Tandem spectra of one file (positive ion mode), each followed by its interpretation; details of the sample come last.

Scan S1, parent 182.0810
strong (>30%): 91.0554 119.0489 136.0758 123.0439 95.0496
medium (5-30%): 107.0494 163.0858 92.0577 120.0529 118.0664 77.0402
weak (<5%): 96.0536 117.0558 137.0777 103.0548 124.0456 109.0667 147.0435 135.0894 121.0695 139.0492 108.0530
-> The precursor loses CH2O2 (formic acid (or H2O + CO)) to 136.0758. Diagnostic: 136.0758 tyrosine immonium, 91.0554 benzyl/tropylium. Tyrosine, C9H11NO3, [M+H]+, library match (level 2). SMILES NC(Cc1ccc(O)cc1)C(=O)O. Class: Organic acids and derivatives > Carboxylic acids and derivatives. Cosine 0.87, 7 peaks. Retention 0.3 min.

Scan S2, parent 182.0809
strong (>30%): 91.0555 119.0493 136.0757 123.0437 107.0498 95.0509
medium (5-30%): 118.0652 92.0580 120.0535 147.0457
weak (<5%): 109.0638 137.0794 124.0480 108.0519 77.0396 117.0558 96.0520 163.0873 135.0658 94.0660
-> Fragment formulas: 136.0757 C8H10NO+, 123.0437 C7H7O2+, 119.0493 C8H7O+, 109.0638 C7H9O+, 107.0498 C7H7O+, 77.0396 C6H5+. Tyrosine, C9H11NO3, [M+H]+, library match (level 2). SMILES NC(Cc1ccc(O)cc1)C(=O)O. (Carboxylic acids and derivatives). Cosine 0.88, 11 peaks. Retention 0.3 min.

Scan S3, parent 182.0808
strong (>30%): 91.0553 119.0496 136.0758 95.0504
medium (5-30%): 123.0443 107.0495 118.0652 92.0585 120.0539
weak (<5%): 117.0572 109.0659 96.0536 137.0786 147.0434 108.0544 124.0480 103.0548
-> The precursor loses CH2O2 (formic acid (or H2O + CO)) to 136.0758, C2H5NO2 (glycine) to 107.0495. Marker ions: 136.0758 tyrosine immonium, 107.0495 hydroxybenzyl, 91.0553 benzyl/tropylium. Level 2: Tyrosine | C9H11NO3 | [M+H]+ | NC(Cc1ccc(O)cc1)C(=O)O No standard was run, so an isomer is possible. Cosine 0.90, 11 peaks. Retention 0.3 min.

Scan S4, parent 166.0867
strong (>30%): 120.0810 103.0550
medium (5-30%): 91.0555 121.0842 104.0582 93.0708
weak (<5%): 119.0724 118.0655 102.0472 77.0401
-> Neutral losses: CH2O2 (formic acid (or H2O + CO)) to 120.0810. Marker ions: 120.0810 phenylalanine immonium. [M+H]+, C9H11NO2, NC(Cc1ccccc1)C(=O)O, Phenylalanine [level 2] Stereochemistry is not determined. Class: Organic acids and derivatives > Carboxylic acids and derivatives. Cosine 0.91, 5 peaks. Retention 0.5 min.

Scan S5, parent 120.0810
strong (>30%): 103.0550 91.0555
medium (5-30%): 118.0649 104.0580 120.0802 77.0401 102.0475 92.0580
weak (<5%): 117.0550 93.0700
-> Assigned ions: 103.0550 C8H7+, 91.0555 C7H7+. Ion formula C8H10N+; adduct and structure open. Estimated probability 1.00. Retention 0.5 min.

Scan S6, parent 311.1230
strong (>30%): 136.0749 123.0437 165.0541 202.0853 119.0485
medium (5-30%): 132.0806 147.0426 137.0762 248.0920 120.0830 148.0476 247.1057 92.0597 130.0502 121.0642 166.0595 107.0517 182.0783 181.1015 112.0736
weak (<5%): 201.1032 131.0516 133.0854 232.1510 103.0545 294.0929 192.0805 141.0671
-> Assigned ions: 165.0541 C9H9O3+, 136.0749 C8H10NO+, 123.0437 C7H7O2+. [M+H]+ of C14H18N2O6. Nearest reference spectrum Glutamyltyrosine, C(N)(CCC(=O)NC(Cc1ccc(O)cc1)C(=O)O)C(=O)O; the fit is partial, so an isomer is as likely. (Organic acids and derivatives / Carboxylic acids and derivatives). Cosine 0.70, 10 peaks. Retention 0.5 min.

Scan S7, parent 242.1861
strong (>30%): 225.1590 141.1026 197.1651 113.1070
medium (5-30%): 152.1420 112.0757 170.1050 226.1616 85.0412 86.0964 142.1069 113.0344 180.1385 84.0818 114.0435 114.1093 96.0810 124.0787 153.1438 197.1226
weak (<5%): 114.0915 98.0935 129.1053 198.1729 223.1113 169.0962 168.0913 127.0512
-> Assigned ions: 225.1590 C12H21N2O2+, 197.1651 C11H21N2O+, 141.1026 C7H13N2O+, 113.1070 C6H13N2+. C12H24N3O2+; most likely C12H23N3O2 as [M+H]+. No structure assigned. Estimated probability 0.83. Retention 0.6 min.
Possible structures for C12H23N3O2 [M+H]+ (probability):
3-(4-aminobutyl)-6-(2-methylpropyl)piperazine-2,5-dione, CC(C)CC1NC(=O)C(CCCCN)NC1=O, p=0.25
3-(4-aminobutyl)-6-[(2S)-butan-2-yl]piperazine-2,5-dione, CCC(C)C1NC(=O)C(CCCCN)NC1=O (in silico), p=0.06
something else, p=0.69

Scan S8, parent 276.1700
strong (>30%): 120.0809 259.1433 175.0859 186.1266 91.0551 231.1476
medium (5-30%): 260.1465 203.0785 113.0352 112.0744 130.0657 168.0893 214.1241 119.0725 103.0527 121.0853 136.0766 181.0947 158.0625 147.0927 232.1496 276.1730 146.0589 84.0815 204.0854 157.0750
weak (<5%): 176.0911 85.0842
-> Assigned ions: 259.1433 C15H19N2O2+, 120.0809 C8H10N+. Ion formula C15H22N3O2+; adduct and structure open. Likely class: Carboxylic acids and derivatives. Estimated probability 1.00. Retention 0.6 min.
Possible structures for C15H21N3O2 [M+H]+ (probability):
3-(4-aminobutyl)-6-benzylpiperazine-2,5-dione, NCCCCC1NC(=O)C(Cc2ccccc2)NC1=O, p=0.41
something else, p=0.59

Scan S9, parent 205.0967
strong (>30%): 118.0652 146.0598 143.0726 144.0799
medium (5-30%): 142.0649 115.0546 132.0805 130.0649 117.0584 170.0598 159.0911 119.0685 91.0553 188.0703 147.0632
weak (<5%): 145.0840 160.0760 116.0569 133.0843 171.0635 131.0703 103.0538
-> Main product ions: 146.0598 C9H8NO+, 144.0799 C10H10N+, 142.0649 C10H8N+, 118.0652 C8H8N+. [M+H]+ of Tryptophan (C11H12N2O2); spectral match. NC(Cc1c[nH]c2ccccc12)C(=O)O Regioisomers cannot be ruled out by MS2. Class: Organoheterocyclic compounds / Indoles and derivatives. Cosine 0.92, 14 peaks. Retention 0.8 min.

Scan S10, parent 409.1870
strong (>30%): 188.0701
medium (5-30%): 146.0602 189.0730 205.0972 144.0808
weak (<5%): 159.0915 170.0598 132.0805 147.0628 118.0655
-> Fragments: 188.0701 C11H10NO2+, 146.0602 C9H8NO+. Ion formula C22H25N4O4+; adduct and structure open. Likely class: Indoles and derivatives. Estimated probability 0.99. Retention 0.8 min.
Possible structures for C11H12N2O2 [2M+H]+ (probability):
Tryptophan, NC(Cc1c[nH]c2ccccc12)C(=O)O, p=0.30
something else, p=0.70

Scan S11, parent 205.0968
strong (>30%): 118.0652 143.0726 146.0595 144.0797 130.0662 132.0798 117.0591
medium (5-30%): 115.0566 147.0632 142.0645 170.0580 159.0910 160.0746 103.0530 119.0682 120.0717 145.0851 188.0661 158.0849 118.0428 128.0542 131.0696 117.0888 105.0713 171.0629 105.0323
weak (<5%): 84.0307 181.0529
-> Peaks explained: 146.0595 C9H8NO+, 118.0652 C8H8N+. Level 3: C11H12N2O2 | [M+H]+ | Tryptophan or isomer | NC(Cc1c[nH]c2ccccc12)C(=O)O. Class: Indoles and derivatives. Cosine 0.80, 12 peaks. Retention 0.9 min.

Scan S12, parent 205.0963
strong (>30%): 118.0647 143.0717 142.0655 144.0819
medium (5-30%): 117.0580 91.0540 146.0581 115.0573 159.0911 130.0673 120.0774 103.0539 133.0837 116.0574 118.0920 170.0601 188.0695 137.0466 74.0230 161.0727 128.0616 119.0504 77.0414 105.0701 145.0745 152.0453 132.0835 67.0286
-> Fragment formulas: 144.0819 C10H10N+, 142.0655 C10H8N+, 118.0647 C8H8N+, 91.0540 C7H7+. Level 3: C11H12N2O2 | [M+H]+ | Tryptophan or isomer | NC(Cc1c[nH]c2ccccc12)C(=O)O. Belongs to Organoheterocyclic compounds / Indoles and derivatives. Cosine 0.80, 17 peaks. Retention 1.0 min.

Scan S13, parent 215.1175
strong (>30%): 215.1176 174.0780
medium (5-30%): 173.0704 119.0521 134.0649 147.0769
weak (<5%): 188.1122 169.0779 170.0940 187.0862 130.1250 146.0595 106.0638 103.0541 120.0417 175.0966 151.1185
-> Fragment formulas: 187.0862 C11H11N2O+, 173.0704 C10H9N2O+. Ion formula C13H15N2O+; adduct and structure open. Estimated probability 0.91. Retention 2.2 min.

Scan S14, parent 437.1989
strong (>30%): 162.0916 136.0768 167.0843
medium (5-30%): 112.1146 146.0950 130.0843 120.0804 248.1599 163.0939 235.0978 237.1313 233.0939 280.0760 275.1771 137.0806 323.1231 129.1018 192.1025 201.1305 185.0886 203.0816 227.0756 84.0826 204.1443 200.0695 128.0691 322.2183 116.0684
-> No annotation. Retention 2.5 min.

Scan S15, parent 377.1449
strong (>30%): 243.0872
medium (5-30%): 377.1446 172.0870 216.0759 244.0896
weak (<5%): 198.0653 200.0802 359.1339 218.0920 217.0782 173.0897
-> Assigned ions: 200.0802 C11H10N3O+, 198.0653 C11H8N3O+, 172.0870 C10H10N3+. Neutral formula C17H20N4O6 ([M+H]+); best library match Riboflavin, SMILES Cc1cc2nc3c(O)nc(=O)nc-3n(CC(O)C(O)C(O)CO)c2cc1C. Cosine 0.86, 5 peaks. Retention 2.8 min.

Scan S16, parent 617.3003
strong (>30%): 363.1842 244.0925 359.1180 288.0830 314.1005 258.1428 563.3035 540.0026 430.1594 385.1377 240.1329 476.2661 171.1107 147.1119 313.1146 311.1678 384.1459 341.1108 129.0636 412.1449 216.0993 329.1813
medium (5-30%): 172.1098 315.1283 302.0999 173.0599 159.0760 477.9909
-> Not annotated. Retention 2.8 min.

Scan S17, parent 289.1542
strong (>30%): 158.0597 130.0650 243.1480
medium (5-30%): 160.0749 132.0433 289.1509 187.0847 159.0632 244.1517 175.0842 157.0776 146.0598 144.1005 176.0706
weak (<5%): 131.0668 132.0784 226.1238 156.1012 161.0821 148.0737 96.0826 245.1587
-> Fragment formulas: 243.1480 C15H19N2O+, 158.0597 C10H8NO+, 130.0650 C9H8N+. C16H21N2O3+; most likely C16H20N2O3 as [M+H]+. No structure assigned. Likely class: Carboxylic acids and derivatives. Estimated probability 0.98. Retention 2.8 min.
Possible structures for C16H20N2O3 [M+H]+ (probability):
CC(C)CC1NC(C(=O)O)CC12C(=O)Nc1ccccc12 (in silico), p=0.18
something else, p=0.82

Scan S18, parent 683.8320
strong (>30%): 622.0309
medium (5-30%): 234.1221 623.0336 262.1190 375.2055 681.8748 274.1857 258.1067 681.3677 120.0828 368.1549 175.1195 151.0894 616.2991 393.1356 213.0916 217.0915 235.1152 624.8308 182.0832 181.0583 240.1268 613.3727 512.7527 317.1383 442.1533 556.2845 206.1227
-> Unassigned. Retention 3.0 min.

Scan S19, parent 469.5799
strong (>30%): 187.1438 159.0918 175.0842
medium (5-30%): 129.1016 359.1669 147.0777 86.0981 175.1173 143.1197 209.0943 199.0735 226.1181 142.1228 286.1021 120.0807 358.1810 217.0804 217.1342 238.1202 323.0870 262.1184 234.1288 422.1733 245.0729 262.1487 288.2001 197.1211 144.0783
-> Unassigned. Retention 3.0 min.

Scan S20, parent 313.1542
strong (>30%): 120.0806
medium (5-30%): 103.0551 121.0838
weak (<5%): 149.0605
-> Peaks explained: 120.0806 C8H10N+, 103.0551 C8H7+. Phe-Phe, NC(Cc1ccccc1)C(=O)NC(Cc1ccccc1)C(=O)O or a close isomer (C18H20N2O3, [M+H]+). Likely class: Carboxylic acids and derivatives. Estimated probability 0.95. Retention 3.1 min.
Possible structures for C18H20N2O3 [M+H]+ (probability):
Phe-Phe, NC(Cc1ccccc1)C(=O)NC(Cc1ccccc1)C(=O)O, p=0.95
something else, p=0.05

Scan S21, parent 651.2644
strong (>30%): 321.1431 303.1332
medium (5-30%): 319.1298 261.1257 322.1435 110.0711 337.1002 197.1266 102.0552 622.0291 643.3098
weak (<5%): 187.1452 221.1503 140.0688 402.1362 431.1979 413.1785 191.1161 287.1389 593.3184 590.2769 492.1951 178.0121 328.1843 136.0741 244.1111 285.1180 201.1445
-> Unassigned. Retention 3.4 min.

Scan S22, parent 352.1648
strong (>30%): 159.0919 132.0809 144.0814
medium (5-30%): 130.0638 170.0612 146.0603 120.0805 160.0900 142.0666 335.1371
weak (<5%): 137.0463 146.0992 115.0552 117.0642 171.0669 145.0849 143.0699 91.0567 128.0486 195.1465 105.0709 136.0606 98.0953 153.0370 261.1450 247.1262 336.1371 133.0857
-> Assigned ions: 170.0612 C11H8NO+, 159.0919 C10H11N2+, 146.0603 C9H8NO+, 144.0814 C10H10N+, 132.0809 C9H10N+, 130.0638 C9H8N+. Tentative: Trp-Phe (C20H21N3O3, [M+H]+), C(c1ccccc1)C(NC(=O)C(N)Cc1c[nH]c2ccccc12)C(=O)O, or a close isomer. Class: Organic acids and derivatives > Carboxylic acids and derivatives. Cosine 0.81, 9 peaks. Retention 3.4 min.

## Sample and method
Source: Mus musculus
MS platform: impact
Health: healthy
Extract: methanol-water (1:1)
Material: caecum tissue
Method: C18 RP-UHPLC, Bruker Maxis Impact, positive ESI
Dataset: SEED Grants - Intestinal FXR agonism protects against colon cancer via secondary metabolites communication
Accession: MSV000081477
